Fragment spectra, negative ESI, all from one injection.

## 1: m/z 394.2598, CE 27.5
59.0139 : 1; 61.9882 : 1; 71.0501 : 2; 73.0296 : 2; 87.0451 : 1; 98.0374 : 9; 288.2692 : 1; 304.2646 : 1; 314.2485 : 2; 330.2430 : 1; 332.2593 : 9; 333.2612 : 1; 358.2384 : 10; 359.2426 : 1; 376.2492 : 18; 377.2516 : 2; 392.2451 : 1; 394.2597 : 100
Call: The ion is C22H36NO5-. Confidence 0.99.
Annotated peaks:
  394.2597 = C22H36NO5- precursor
  376.2492 = C22H34NO4- (H2O lost)
  358.2384 = C22H32NO3- (2 H2O lost)
  332.2593 = C21H34NO2- (CH2O3 lost)
  330.2430 = C21H32NO2- (CH2O2 + H2O lost)
  314.2485 = C21H32NO- (CH4O4 lost)
  304.2646 = C20H34NO- (C2H2O4 lost)
  288.2692 = C20H34N- (C2H2O5 lost)
  87.0451 = C4H7O2-
  73.0296 = C3H5O2-
  71.0501 = C4H7O-
  59.0139 = C2H3O2-

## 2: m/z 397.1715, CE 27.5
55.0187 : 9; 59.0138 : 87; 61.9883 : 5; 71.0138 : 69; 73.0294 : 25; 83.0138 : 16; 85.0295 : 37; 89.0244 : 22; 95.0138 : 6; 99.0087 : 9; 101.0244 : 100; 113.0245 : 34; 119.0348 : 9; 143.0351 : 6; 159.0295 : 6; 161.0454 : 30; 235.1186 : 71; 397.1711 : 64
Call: The ion is C16H29O11-. Confidence 1.00.
Annotated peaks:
  397.1711 = C16H29O11- precursor
  235.1186 = C10H19O6- (C6H10O5 lost)
  161.0454 = C6H9O5-
  159.0295 = C6H7O5-
  143.0351 = C6H7O4-
  119.0348 = C4H7O4-
  113.0245 = C5H5O3-
  101.0244 = C4H5O3-
  99.0087 = C4H3O3-
  95.0138 = C5H3O2-
  89.0244 = C3H5O3-
  85.0295 = C4H5O2-
  83.0138 = C4H3O2-
  73.0294 = C3H5O2-
  71.0138 = C3H3O2-
  59.0138 = C2H3O2-
  55.0187 = C3H3O-

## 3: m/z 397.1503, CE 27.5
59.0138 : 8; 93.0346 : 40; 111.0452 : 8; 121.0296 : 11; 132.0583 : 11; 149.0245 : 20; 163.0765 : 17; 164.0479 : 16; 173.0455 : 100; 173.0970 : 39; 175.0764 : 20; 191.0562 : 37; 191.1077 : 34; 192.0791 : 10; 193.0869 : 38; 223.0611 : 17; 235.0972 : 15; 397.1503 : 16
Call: Tentative composition C19H25O9-. Confidence 0.84.
Annotated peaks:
  397.1503 = C19H25O9- precursor
  235.0972 = C13H15O4- (C6H10O5 lost)
  223.0611 = C11H11O5- (C8H14O4 lost)
  193.0869 = C11H13O3-
  192.0791 = C11H12O3-•
  191.1077 = C12H15O2-
  191.0562 = C7H11O6-
  175.0764 = C11H11O2-
  173.0970 = C12H13O-
  173.0455 = C7H9O5-
  164.0479 = C9H8O3-•
  163.0765 = C10H11O2-
  149.0245 = C8H5O3-
  132.0583 = C9H8O-•
  121.0296 = C7H5O2-
  111.0452 = C6H7O2-
  93.0346 = C6H5O-
  59.0138 = C2H3O2-

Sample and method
Organism listed for the study: Stemona japonica
Instrument: Q Exactive
Data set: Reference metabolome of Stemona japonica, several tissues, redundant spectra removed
